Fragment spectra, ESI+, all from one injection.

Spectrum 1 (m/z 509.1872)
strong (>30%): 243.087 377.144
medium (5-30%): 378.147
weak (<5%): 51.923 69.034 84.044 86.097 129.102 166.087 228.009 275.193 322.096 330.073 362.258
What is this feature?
C22H29N4O10+; most likely C22H28N4O10 as [M+H]+. No structure assigned. Class: Pteridines and derivatives. Confidence 0.92. tR 7.3 min.
Chance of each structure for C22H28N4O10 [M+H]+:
- Lampteroflavin, Cc1cc2nc3c(=O)[nH]c(=O)nc-3n(CC(O)C(O)C(O)COC3OC(CO)C(O)C3O)c2cc1C: 19%
- Cc1cc2nc3c(=O)n(C4OC(CO)C(O)C4O)c(=O)nc-3n(CC(O)C(O)C(O)CO)c2cc1C (in silico): 15%
- not listed: 66%

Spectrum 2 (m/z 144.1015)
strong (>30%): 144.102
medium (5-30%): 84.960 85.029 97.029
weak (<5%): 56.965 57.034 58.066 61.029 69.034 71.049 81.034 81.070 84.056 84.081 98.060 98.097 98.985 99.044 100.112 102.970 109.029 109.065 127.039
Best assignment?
Composition C7H14NO2+; not identified further. Confidence 0.95. tR 2.0 min.
Peaks:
- 58.066: C3H8N+ (C4H6O2 lost)
- 61.029: C2H5O2+ (C5H9N lost)
- 69.034: C4H5O+ (C3H9NO lost)
- 71.049: C4H7O+ (C3H7NO lost)
- 81.034: C5H5O+ (C2H9NO lost)
- 81.070: C6H9+ (CH5NO2 lost)
- 84.081: C5H10N+ (C2H4O2 lost)
- 85.029: C4H5O2+ (C3H9N lost)
- 98.060: C5H8NO+ (C2H6O lost)
- 98.097: C6H12N+ (CH2O2 lost)
- 99.044: C5H7O2+ (C2H7N lost)
- 100.112: C6H14N+ (CO2 lost)
- 144.102: precursor

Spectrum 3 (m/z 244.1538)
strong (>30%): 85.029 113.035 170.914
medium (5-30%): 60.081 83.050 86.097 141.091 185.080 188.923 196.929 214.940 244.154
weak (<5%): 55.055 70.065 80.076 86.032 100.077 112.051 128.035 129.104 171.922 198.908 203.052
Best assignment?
acylcarnitine; CAR 5:1; C12H21NO4; [M+H]+. tR 2.2 min.
Peaks:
- 60.081: C3H10N+ (C9H12O4 lost)
- 83.050: C5H7O+ (C7H15NO3 lost)
- 85.029: C4H5O2+ (C8H17NO2 lost)
- 86.097: C5H12N+ (C7H10O4 lost)
- 141.091: C8H13O2+ (C4H9NO2 lost)
- 185.080: C9H13O4+ (C3H9N lost)
- 244.154: precursor

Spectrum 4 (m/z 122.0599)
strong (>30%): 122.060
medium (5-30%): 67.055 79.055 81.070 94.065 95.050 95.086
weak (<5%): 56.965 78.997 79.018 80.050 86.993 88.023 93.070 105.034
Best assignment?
Composition C7H8NO+; not identified further. Confidence 0.99. tR 2.3 min.
Chance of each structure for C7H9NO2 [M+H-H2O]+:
- Gabaculine, NC1C=CC=C(C(=O)O)C1: 22%
- 4-[amino(hydroxy)methyl]phenol, NC(O)c1ccc(O)cc1: 6%
- 3,4-Dihydroxybenzylamine, NCc1ccc(O)c(O)c1: 3%
- not listed: 69%
Peaks:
- 67.055: C5H7+ (C2HNO lost)
- 79.018: C5H3O+ (C2H5N lost)
- 79.055: C6H7+ (HNCO lost)
- 80.050: C5H6N+ (C2H2O lost)
- 94.065: C6H8N+ (CO lost)
- 95.050: C6H7O+ (HCN lost)
- 105.034: C7H5O+ (NH3 lost)
- 122.060: precursor

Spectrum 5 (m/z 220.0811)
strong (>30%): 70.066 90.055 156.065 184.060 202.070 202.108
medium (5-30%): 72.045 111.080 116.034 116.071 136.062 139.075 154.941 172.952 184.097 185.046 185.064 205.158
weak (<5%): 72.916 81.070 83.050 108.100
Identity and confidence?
C8H14NO6+; most likely C8H13NO6 as [M+H]+. No structure assigned. Class: Carboxylic acids and derivatives. Confidence 0.94. tR 2.3 min.
Peaks:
- 70.066: C4H8N+ (C4H6O6 lost)
- 72.045: C3H6NO+ (C5H8O5 lost)
- 81.070: C6H9+ (C2H5NO6 lost)
- 90.055: C3H8NO2+ (C5H6O4 lost)
- 111.080: C7H11O+ (CH3NO5 lost)
- 116.034: C4H6NO3+ (C4H8O3 lost)
- 116.071: C5H10NO2+ (C3H4O4 lost)
- 156.065: C7H10NO3+ (CH2O2 + H2O lost)
- 184.060: C8H10NO4+ (2 H2O lost)
- 202.070: C8H12NO5+ (H2O lost)

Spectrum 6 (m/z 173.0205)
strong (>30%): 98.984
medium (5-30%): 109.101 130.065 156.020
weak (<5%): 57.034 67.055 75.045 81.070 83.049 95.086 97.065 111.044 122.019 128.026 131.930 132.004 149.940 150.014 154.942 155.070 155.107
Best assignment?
C3H10O6P+; most likely C3H9O6P as [M+H]+. No structure assigned. Confidence 0.96. tR 2.5 min.
Chance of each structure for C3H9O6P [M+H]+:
- Glycerol 3-phosphate, O=P(O)(O)OCC(O)CO: 37%
- Glycerol 2-phosphate, O=P(O)(O)OC(CO)CO: 11%
- 1,2-dihydroxypropyl dihydrogen phosphate, CC(O)C(O)OP(=O)(O)O: 5%
- 1,1-dihydroxypropan-2-yl dihydrogen phosphate, CC(OP(=O)(O)O)C(O)O: 4%
- not listed: 43%
Peaks:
- 98.984: H4O4P+ (C3H6O2 lost)

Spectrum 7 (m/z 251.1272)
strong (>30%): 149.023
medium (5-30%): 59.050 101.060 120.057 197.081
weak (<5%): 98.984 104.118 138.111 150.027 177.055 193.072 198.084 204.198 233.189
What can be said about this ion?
C14H19O4+; most likely C14H18O4 as [M+H]+. No structure assigned. Class: Benzene and substituted derivatives. Confidence 0.98. tR 7.4 min.
Chance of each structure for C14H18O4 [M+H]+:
- Dipropyl phthalate, CCCOC(=O)c1ccccc1C(=O)OCCC: 14%
- 2-O-butyl 1-O-ethyl benzene-1,2-dicarboxylate, CCCCOC(=O)c1ccccc1C(=O)OCC: 7%
- Diisopropyl phthalate, CC(C)OC(=O)c1ccccc1C(=O)OC(C)C: 4%
- not listed: 75%
Peaks:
- 59.050: C3H7O+ (C11H12O3 lost)
- 101.060: C5H9O2+ (C9H10O2 lost)
- 120.057: C8H8O+•
- 149.023: C8H5O3+ (C6H14O lost)
- 177.055: C10H9O3+ (C4H10O lost)
- 197.081: C10H13O4+ (C4H6 lost)

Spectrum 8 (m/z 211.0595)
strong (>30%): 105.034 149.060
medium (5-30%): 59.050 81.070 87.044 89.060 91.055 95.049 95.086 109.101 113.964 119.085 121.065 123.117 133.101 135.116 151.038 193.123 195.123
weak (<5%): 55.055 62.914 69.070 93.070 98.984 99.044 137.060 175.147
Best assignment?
Composition C10H11O5+; not identified further. Confidence 0.99. tR 7.3 min.
Peaks:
- 55.055: C4H7+ (C6H4O5 lost)
- 59.050: C3H7O+ (C7H4O4 lost)
- 81.070: C6H9+ (C4H2O5 lost)
- 87.044: C4H7O2+ (C6H4O3 lost)
- 91.055: C7H7+ (C3H4O5 lost)
- 93.070: C7H9+ (C3H2O5 lost)
- 95.049: C6H7O+ (C4H4O4 lost)
- 95.086: C7H11+ (C3O5 lost)
- 99.044: C5H7O2+ (C5H4O3 lost)
- 105.034: C7H5O+ (C3H6O4 lost)
- 121.065: C8H9O+ (C2H2O4 lost)
- 149.060: C9H9O2+ (CH2O3 lost)
- 151.038: C8H7O3+ (C2H4O2 lost)

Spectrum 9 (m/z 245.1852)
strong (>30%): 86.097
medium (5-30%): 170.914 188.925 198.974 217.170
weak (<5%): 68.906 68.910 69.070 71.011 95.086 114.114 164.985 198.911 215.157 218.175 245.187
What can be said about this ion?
C12H25N2O3+; most likely C12H24N2O3 as [M+H]+. No structure assigned. Class: Carboxylic acids and derivatives. Confidence 0.91. tR 3.3 min.
Chance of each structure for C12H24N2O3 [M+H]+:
- Leucylleucine, CC(C)CC(N)C(=O)NC(CC(C)C)C(=O)O: 20%
- H-Leu-Ile-OH, CCC(C)C(NC(=O)C(N)CC(C)C)C(=O)O: 6%
- H-Ile-Leu-OH, CCC(C)C(N)C(=O)NC(CC(C)C)C(=O)O: 5%
- 2-[[(2S)-2-amino-4-methylpentanoyl]amino]hexanoic acid, CCCCC(NC(=O)C(N)CC(C)C)C(=O)O: 3%
- 2-(2-aminohexanoylamino)-4-methylpentanoic acid, CCCCC(N)C(=O)NC(CC(C)C)C(=O)O: 3%
- not listed: 63%
Peaks:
- 69.070: C5H9+ (C7H16N2O3 lost)
- 86.097: C5H12N+ (C7H13NO3 lost)
- 245.187: precursor

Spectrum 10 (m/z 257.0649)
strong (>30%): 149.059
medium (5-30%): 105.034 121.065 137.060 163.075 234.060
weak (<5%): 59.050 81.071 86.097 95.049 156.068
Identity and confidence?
Ion formula probably C11H13O7+. Confidence 0.79. tR 7.4 min.
Peaks:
- 95.049: C6H7O+ (C5H6O6 lost)
- 105.034: C7H5O+ (C4H8O6 lost)
- 121.065: C8H9O+ (C3H4O6 lost)
- 137.060: C8H9O2+ (C3H4O5 lost)
- 149.059: C9H9O2+ (C2H4O5 lost)

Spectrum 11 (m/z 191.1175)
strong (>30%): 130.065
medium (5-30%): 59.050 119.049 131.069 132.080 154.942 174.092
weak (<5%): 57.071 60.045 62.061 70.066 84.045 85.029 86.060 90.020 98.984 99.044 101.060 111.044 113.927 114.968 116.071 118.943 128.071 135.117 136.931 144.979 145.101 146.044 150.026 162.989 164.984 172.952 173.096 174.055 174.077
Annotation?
Ion formula probably C11H15N2O+. Class: Indoles and derivatives. Confidence 0.84. tR 2.0 min.
Chance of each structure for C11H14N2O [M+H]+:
- Tryptophanol, NC(CO)Cc1c[nH]c2ccccc12: 15%
- not listed: 85%
Peaks:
- 59.050: C3H7O+ (C8H8N2 lost)
- 60.045: C2H6NO+ (C9H9N lost)
- 119.049: C8H7O+ (C3H8N2 lost)
- 130.065: C9H8N+ (C2H7NO lost)
- 132.080: C9H10N+ (C2H5NO lost)
- 174.092: C11H12NO+ (NH3 lost)

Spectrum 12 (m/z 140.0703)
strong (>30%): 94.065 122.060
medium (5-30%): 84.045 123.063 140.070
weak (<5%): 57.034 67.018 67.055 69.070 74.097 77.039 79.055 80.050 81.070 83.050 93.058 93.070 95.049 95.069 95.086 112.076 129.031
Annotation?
C7H10NO2+; most likely C7H9NO2 as [M+H]+. No structure assigned. Confidence 0.86. tR 2.0 min.
Peaks:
- 84.045: C4H6NO+ (C3H4O lost)
- 94.065: C6H8N+ (CH2O2 lost)
- 95.049: C6H7O+ (CH3NO lost)
- 122.060: C7H8NO+ (H2O lost)
- 140.070: precursor

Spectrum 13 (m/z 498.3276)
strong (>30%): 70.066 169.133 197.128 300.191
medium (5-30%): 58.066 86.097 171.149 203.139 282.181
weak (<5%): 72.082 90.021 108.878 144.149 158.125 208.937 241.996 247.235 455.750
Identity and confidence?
C24H44N5O6+; most likely C24H43N5O6 as [M+H]+. No structure assigned. Class: Polypeptides. Confidence 0.96. tR 7.2 min.
Peaks:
- 58.066: C3H8N+
- 70.066: C4H8N+
- 72.082: C4H10N+
- 86.097: C5H12N+
- 169.133: C9H17N2O+
- 171.149: C9H19N2O+
- 197.128: C10H17N2O2+
- 203.139: C9H19N2O3+
- 282.181: C14H24N3O3+
- 300.191: C14H26N3O4+ (C10H18N2O2 lost)

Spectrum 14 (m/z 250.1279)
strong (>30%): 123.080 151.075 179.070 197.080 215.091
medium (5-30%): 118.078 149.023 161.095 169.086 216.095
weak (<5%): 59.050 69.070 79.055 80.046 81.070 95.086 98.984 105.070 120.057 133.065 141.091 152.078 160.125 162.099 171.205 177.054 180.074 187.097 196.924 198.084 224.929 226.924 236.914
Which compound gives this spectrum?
C10H20NO6+; most likely C10H16O6 as [M+NH4]+. No structure assigned. Confidence 0.99. tR 7.5 min.
Peaks:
- 123.080: C8H11O+ (C2H9NO5 lost)
- 151.075: C9H11O2+ (CH9NO4 lost)
- 169.086: C9H13O3+ (CH7NO3 lost)
- 179.070: C10H11O3+ (H9NO3 lost)
- 187.097: C9H15O4+ (CH5NO2 lost)
- 197.080: C10H13O4+ (2 H2O + NH3 lost)
- 215.091: C10H15O5+ (H2O + NH3 lost)

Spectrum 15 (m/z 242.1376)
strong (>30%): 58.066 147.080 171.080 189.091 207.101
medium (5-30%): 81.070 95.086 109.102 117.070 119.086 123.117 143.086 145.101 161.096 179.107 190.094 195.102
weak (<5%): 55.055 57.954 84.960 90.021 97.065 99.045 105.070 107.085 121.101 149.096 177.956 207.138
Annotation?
Composition C12H20NO4+; not identified further. Confidence 1.00. tR 7.6 min.
Peaks:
- 81.070: C6H9+ (C6H11NO4 lost)
- 95.086: C7H11+ (C5H9NO4 lost)
- 97.065: C6H9O+ (C6H11NO3 lost)
- 107.085: C8H11+ (C4H9NO4 lost)
- 109.102: C8H13+ (C4H7NO4 lost)
- 117.070: C9H9+ (C3H11NO4 lost)
- 119.086: C9H11+ (C3H9NO4 lost)
- 121.101: C9H13+ (C3H7NO4 lost)
- 123.117: C9H15+ (C3H5NO4 lost)
- 143.086: C11H11+ (CH9NO4 lost)
- 145.101: C11H13+ (CH7NO4 lost)
- 147.080: C10H11O+ (C2H9NO3 lost)
- 149.096: C10H13O+ (C2H7NO3 lost)
- 161.096: C11H13O+ (CH7NO3 lost)
- 171.080: C12H11O+ (H9NO3 lost)
- 179.107: C11H15O2+ (CH5NO2 lost)
- 189.091: C12H13O2+ (2 H2O + NH3 lost)
- 195.102: C11H15O3+ (CH5NO lost)
- 207.101: C12H15O3+ (H2O + NH3 lost)

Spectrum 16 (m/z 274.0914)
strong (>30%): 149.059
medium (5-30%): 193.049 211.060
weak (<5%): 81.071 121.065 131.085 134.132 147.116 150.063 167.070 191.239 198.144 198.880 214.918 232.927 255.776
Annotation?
C11H16NO7+; most likely C11H12O7 as [M+NH4]+. No structure assigned. Confidence 0.90. tR 7.4 min.
Peaks:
- 149.059: C9H9O2+ (C2H7NO5 lost)
- 193.049: C10H9O4+ (CH7NO3 lost)
- 211.060: C10H11O5+ (CH5NO2 lost)

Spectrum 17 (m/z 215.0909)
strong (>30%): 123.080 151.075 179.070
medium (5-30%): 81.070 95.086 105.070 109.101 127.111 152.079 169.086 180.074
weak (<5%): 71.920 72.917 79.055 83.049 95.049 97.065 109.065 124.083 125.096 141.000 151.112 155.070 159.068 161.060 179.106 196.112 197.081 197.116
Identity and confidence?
Composition C10H15O5+; not identified further. Confidence 1.00. May be an in-source fragment of scan 14. tR 7.5 min.
Peaks:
- 81.070: C6H9+ (C4H6O5 lost)
- 95.086: C7H11+ (C3H4O5 lost)
- 105.070: C8H9+ (C2H6O5 lost)
- 109.101: C8H13+ (C2H2O5 lost)
- 123.080: C8H11O+ (C2H4O4 lost)
- 127.111: C8H15O+ (C2O4 lost)
- 151.075: C9H11O2+ (CH2O2 + H2O lost)
- 169.086: C9H13O3+ (CH2O2 lost)
- 179.070: C10H11O3+ (2 H2O lost)

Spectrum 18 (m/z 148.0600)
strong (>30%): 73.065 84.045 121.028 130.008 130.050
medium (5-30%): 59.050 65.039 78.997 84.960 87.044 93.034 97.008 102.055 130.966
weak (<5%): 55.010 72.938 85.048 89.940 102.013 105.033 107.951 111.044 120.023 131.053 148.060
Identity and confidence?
Composition C5H10NO4+; not identified further. This ion alone may not settle the call. Confidence 0.98. tR 2.5 min.
Peaks:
- 59.050: C3H7O+ (C2H3NO3 lost)
- 73.065: C4H9O+ (CHNO3 lost)
- 84.045: C4H6NO+ (CH2O2 + H2O lost)
- 87.044: C4H7O2+ (CH3NO2 lost)
- 102.055: C4H8NO2+ (CH2O2 lost)
- 130.050: C5H8NO3+ (H2O lost)
- 148.060: precursor

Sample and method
Listed for the study as a whole: Bacteria, Fungi
Acquired on: Q Exactive Plus
Setting: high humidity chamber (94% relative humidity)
Material: building material coupon swab
Dataset: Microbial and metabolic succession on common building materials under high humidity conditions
